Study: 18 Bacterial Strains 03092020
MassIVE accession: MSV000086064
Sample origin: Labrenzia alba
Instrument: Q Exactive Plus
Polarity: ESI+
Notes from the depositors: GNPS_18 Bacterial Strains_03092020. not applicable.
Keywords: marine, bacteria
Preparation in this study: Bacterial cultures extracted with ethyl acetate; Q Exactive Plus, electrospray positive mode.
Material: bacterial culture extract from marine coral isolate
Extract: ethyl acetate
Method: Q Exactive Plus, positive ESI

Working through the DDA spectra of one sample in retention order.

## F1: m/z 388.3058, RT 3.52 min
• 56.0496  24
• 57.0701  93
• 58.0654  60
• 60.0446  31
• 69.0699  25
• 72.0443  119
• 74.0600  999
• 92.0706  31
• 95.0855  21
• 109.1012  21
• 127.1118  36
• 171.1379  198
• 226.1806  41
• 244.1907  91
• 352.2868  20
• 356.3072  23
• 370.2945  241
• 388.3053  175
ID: C21H42NO5+; most likely C21H41NO5 as [M+H]+. No structure assigned. (p = 0.83).
Assigned peaks: m/z 57.0701 C4H9+ | m/z 58.0654 C3H8N+ | m/z 72.0443 C3H6NO+ | m/z 74.0600 C3H8NO+ | m/z 171.1379 C10H19O2+ | m/z 226.1806 C13H24NO2+ | m/z 244.1907 C13H26NO3+ | m/z 370.2945 C21H40NO4+ | m/z 388.3053 precursor

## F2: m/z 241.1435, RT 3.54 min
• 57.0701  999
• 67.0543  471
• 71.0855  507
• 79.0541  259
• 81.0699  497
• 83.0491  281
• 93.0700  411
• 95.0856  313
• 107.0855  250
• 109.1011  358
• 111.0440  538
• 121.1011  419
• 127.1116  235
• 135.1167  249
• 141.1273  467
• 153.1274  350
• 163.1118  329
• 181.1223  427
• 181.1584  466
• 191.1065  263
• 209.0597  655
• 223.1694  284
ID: Ion formula C13H21O4+; adduct and structure open. (p = 0.95).
Assigned peaks: m/z 57.0701 C4H9+ | m/z 67.0543 C5H7+ | m/z 71.0855 C5H11+ | m/z 79.0541 C6H7+ | m/z 81.0699 C6H9+ | m/z 83.0491 C5H7O+ | m/z 93.0700 C7H9+ | m/z 95.0856 C7H11+ | m/z 107.0855 C8H11+ | m/z 109.1011 C8H13+ | m/z 111.0440 C6H7O2+ | m/z 127.1116 C8H15O+ | m/z 135.1167 C10H15+ | m/z 141.1273 C9H17O+ | m/z 153.1274 C10H17O+ | m/z 163.1118 C11H15O+ | m/z 181.1223 C11H17O2+ | m/z 191.1065 C12H15O2+

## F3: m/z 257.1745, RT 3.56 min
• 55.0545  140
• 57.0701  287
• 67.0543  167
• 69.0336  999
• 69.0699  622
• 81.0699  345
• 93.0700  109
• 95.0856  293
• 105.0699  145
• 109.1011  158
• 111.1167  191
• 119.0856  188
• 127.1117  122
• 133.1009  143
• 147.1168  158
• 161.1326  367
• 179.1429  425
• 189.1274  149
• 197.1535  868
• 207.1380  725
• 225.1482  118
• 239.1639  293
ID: Ion formula C14H25O4+; adduct and structure open. (p = 1.00).
Assigned peaks: m/z 55.0545 C4H7+ | m/z 57.0701 C4H9+ | m/z 67.0543 C5H7+ | m/z 69.0336 C4H5O+ | m/z 69.0699 C5H9+ | m/z 81.0699 C6H9+ | m/z 93.0700 C7H9+ | m/z 95.0856 C7H11+ | m/z 105.0699 C8H9+ | m/z 109.1011 C8H13+ | m/z 111.1167 C8H15+ | m/z 119.0856 C9H11+ | m/z 127.1117 C8H15O+ | m/z 133.1009 C10H13+ | m/z 147.1168 C11H15+ | m/z 161.1326 C12H17+ | m/z 179.1429 C12H19O+ | m/z 189.1274 C13H17O+ | m/z 197.1535 C12H21O2+ | m/z 207.1380 C13H19O2+ | m/z 225.1482 C13H21O3+ | m/z 239.1639 C14H23O3+

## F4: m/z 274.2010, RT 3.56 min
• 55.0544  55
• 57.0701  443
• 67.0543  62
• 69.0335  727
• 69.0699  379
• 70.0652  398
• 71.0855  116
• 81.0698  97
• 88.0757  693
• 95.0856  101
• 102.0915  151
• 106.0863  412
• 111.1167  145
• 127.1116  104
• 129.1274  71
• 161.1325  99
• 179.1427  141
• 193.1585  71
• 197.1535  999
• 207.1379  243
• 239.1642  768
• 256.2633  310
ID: Ion formula C14H28NO4+; adduct and structure open. (p = 1.00).
Assigned peaks: m/z 55.0544 C4H7+ | m/z 57.0701 C4H9+ | m/z 67.0543 C5H7+ | m/z 69.0335 C4H5O+ | m/z 69.0699 C5H9+ | m/z 71.0855 C5H11+ | m/z 81.0698 C6H9+ | m/z 95.0856 C7H11+ | m/z 111.1167 C8H15+ | m/z 127.1116 C8H15O+ | m/z 129.1274 C8H17O+ | m/z 161.1325 C12H17+ | m/z 179.1427 C12H19O+ | m/z 193.1585 C13H21O+ | m/z 197.1535 C12H21O2+ | m/z 207.1379 C13H19O2+ | m/z 239.1642 C14H23O3+

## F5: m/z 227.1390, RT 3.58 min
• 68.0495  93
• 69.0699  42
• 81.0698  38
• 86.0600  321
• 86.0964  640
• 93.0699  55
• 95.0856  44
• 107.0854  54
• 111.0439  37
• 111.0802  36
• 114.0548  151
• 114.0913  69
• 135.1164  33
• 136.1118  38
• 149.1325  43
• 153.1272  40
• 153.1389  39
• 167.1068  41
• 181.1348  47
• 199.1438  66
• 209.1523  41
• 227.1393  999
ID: Tentative: cyclo(L-Leu-L-4-Hyp) (C11H18N2O3, [M+H]+), C12CC(O)CN1C(=O)C(CC(C)C)NC2=O, or a close isomer. Belongs to Carboxylic acids and derivatives.
Assigned peaks: m/z 68.0495 C4H6N+ | m/z 86.0600 C4H8NO+ | m/z 86.0964 C5H12N+ | m/z 114.0548 C5H8NO2+ | m/z 114.0913 C6H12NO+ | m/z 136.1118 C9H14N+ | m/z 153.1389 C9H17N2+ | m/z 199.1438 C10H19N2O2+ | m/z 227.1393 precursor

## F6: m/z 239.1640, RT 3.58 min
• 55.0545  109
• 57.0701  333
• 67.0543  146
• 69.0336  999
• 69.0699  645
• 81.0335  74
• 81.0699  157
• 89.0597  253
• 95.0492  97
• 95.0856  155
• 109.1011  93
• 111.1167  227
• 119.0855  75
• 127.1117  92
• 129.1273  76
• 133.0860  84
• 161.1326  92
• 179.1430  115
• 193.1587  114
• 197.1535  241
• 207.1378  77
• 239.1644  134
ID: Ion formula C14H23O3+; adduct and structure open. (p = 1.00).
Assigned peaks: m/z 55.0545 C4H7+ | m/z 57.0701 C4H9+ | m/z 67.0543 C5H7+ | m/z 69.0336 C4H5O+ | m/z 69.0699 C5H9+ | m/z 81.0335 C5H5O+ | m/z 81.0699 C6H9+ | m/z 95.0492 C6H7O+ | m/z 95.0856 C7H11+ | m/z 109.1011 C8H13+ | m/z 111.1167 C8H15+ | m/z 119.0855 C9H11+ | m/z 127.1117 C8H15O+ | m/z 129.1273 C8H17O+ | m/z 161.1326 C12H17+ | m/z 179.1430 C12H19O+ | m/z 193.1587 C13H21O+ | m/z 197.1535 C12H21O2+ | m/z 207.1378 C13H19O2+ | m/z 239.1644 precursor

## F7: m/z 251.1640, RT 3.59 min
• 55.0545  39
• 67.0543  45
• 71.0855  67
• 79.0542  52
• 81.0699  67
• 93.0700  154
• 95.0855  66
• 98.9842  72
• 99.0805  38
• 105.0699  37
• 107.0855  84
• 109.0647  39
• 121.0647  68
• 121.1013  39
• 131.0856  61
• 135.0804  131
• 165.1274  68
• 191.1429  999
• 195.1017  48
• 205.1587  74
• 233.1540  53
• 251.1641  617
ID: Ion formula C15H23O3+; adduct and structure open. (p = 1.00).
Assigned peaks: m/z 67.0543 C5H7+ | m/z 71.0855 C5H11+ | m/z 79.0542 C6H7+ | m/z 81.0699 C6H9+ | m/z 93.0700 C7H9+ | m/z 95.0855 C7H11+ | m/z 107.0855 C8H11+ | m/z 121.0647 C8H9O+ | m/z 131.0856 C10H11+ | m/z 135.0804 C9H11O+ | m/z 165.1274 C11H17O+ | m/z 191.1429 C13H19O+ | m/z 195.1017 C11H15O3+ | m/z 205.1587 C14H21O+ | m/z 233.1540 C15H21O2+ | m/z 251.1641 precursor

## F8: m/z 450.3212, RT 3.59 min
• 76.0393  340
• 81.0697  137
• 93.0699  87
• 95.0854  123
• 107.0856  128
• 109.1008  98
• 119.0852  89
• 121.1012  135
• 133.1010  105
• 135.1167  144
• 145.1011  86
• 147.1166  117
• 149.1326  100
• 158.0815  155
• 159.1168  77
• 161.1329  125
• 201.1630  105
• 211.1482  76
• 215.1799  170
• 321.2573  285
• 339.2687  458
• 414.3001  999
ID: [M+H]+ of C26H43NO5: Glycoursodeoxycholic acid, CC(CCC(=O)NCC(=O)O)C1CCC2C3C(O)CC4CC(O)CCC4(C)C3CCC12C, or an isomer much like it. Likely class: Steroids and steroid derivatives. (p = 0.96).
Assigned peaks: m/z 76.0393 C2H6NO2+ | m/z 81.0697 C6H9+ | m/z 93.0699 C7H9+ | m/z 95.0854 C7H11+ | m/z 107.0856 C8H11+ | m/z 109.1008 C8H13+ | m/z 119.0852 C9H11+ | m/z 133.1010 C10H13+ | m/z 135.1167 C10H15+ | m/z 145.1011 C11H13+ | m/z 147.1166 C11H15+ | m/z 149.1326 C11H17+ | m/z 158.0815 C7H12NO3+ | m/z 159.1168 C12H15+ | m/z 161.1329 C12H17+ | m/z 201.1630 C15H21+ | m/z 211.1482 C16H19+ | m/z 215.1799 C16H23+ | m/z 321.2573 C24H33+ | m/z 339.2687 C24H35O+ | m/z 414.3001 C26H40NO3+
Candidates for C26H43NO5 [M+H]+, with the chance of each: 30% glycodeoxycholic acid, CC(CCC(=O)NCC(=O)O)C1CCC2C3CCC4CC(O)CCC4(C)C3CC(O)C12C | 11% Glycoursodeoxycholic acid, CC(CCC(=O)NCC(=O)O)C1CCC2C3C(O)CC4CC(O)CCC4(C)C3CCC12C | 59% other

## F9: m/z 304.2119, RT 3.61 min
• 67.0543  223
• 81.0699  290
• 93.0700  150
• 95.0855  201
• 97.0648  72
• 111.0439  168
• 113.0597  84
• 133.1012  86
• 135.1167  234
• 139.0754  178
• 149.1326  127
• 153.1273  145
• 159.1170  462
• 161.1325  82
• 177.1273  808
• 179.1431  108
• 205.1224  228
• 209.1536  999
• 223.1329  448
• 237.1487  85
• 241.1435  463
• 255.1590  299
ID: C15H30NO5+; most likely C15H26O5 as [M+NH4]+. No structure assigned. (p = 0.98).
Assigned peaks: m/z 67.0543 C5H7+ | m/z 81.0699 C6H9+ | m/z 93.0700 C7H9+ | m/z 95.0855 C7H11+ | m/z 97.0648 C6H9O+ | m/z 111.0439 C6H7O2+ | m/z 113.0597 C6H9O2+ | m/z 133.1012 C10H13+ | m/z 135.1167 C10H15+ | m/z 139.0754 C8H11O2+ | m/z 149.1326 C11H17+ | m/z 153.1273 C10H17O+ | m/z 159.1170 C12H15+ | m/z 161.1325 C12H17+ | m/z 177.1273 C12H17O+ | m/z 179.1431 C12H19O+ | m/z 205.1224 C13H17O2+ | m/z 209.1536 C13H21O2+ | m/z 223.1329 C13H19O3+ | m/z 237.1487 C14H21O3+ | m/z 241.1435 C13H21O4+ | m/z 255.1590 C14H23O4+

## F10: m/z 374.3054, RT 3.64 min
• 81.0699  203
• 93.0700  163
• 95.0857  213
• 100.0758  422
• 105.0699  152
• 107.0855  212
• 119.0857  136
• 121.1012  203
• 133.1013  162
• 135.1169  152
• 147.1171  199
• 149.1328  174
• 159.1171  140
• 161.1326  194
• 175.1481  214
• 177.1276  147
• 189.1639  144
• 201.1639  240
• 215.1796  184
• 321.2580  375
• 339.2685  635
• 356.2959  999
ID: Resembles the [M+H-H2O]+ spectrum of ChenoDeoxyCholic acid (CC(CCC(=O)O)C1CCC2C3C(O)CC4CC(O)CCC4(C)C3CCC12C, m/z 375.2894); the precursor differs by +HN -O. 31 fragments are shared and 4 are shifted. Ion formula C24H40NO2+. Probably O replaced by NH (such as acid to amide); the site is not known. The scaffold is a hypothesis.
Assigned peaks: m/z 81.0699 C6H9+ | m/z 93.0700 C7H9+ | m/z 95.0857 C7H11+ | m/z 100.0758 C5H10NO+ | m/z 105.0699 C8H9+ | m/z 107.0855 C8H11+ | m/z 119.0857 C9H11+ | m/z 133.1013 C10H13+ | m/z 135.1169 C10H15+ | m/z 147.1171 C11H15+ | m/z 149.1328 C11H17+ | m/z 159.1171 C12H15+ | m/z 161.1326 C12H17+ | m/z 175.1481 C13H19+ | m/z 177.1276 C12H17O+ | m/z 189.1639 C14H21+ | m/z 201.1639 C15H21+ | m/z 215.1796 C16H23+ | m/z 321.2580 C24H33+ | m/z 339.2685 C24H35O+ | m/z 356.2959 C24H38NO+

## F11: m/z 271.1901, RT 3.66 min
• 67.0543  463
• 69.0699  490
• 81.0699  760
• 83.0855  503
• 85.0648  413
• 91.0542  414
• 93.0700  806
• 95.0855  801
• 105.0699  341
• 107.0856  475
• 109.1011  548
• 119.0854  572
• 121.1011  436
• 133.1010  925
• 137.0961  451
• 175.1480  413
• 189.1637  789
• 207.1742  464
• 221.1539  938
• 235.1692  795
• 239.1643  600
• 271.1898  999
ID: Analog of Nephrosteranic acid (CCCCCCCCCCCC1OC(=O)C(C)C1C(=O)O); mass difference -28.0313, -C2H4. 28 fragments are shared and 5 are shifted. That gives C15H26O4 ([M+H]+). The scaffold is a hypothesis.
Assigned peaks: m/z 67.0543 C5H7+ | m/z 69.0699 C5H9+ | m/z 81.0699 C6H9+ | m/z 83.0855 C6H11+ | m/z 91.0542 C7H7+ | m/z 93.0700 C7H9+ | m/z 95.0855 C7H11+ | m/z 105.0699 C8H9+ | m/z 107.0856 C8H11+ | m/z 109.1011 C8H13+ | m/z 119.0854 C9H11+ | m/z 133.1010 C10H13+ | m/z 137.0961 C9H13O+ | m/z 175.1480 C13H19+ | m/z 189.1637 C14H21+ | m/z 207.1742 C14H23O+ | m/z 235.1692 C15H23O2+ | m/z 271.1898 precursor

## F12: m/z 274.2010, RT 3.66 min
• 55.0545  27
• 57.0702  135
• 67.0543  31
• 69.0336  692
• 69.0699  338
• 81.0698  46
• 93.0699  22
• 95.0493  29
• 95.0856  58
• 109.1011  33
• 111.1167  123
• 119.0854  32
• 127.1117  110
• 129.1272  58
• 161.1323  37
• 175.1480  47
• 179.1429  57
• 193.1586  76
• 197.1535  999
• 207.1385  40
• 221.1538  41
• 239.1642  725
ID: Ion formula C14H28NO4+; adduct and structure open. (p = 1.00).
Assigned peaks: m/z 57.0702 C4H9+ | m/z 69.0336 C4H5O+ | m/z 69.0699 C5H9+ | m/z 81.0698 C6H9+ | m/z 95.0856 C7H11+ | m/z 111.1167 C8H15+ | m/z 127.1117 C8H15O+ | m/z 129.1272 C8H17O+ | m/z 175.1480 C13H19+ | m/z 179.1429 C12H19O+ | m/z 193.1586 C13H21O+ | m/z 197.1535 C12H21O2+ | m/z 221.1538 C14H21O2+ | m/z 239.1642 C14H23O3+
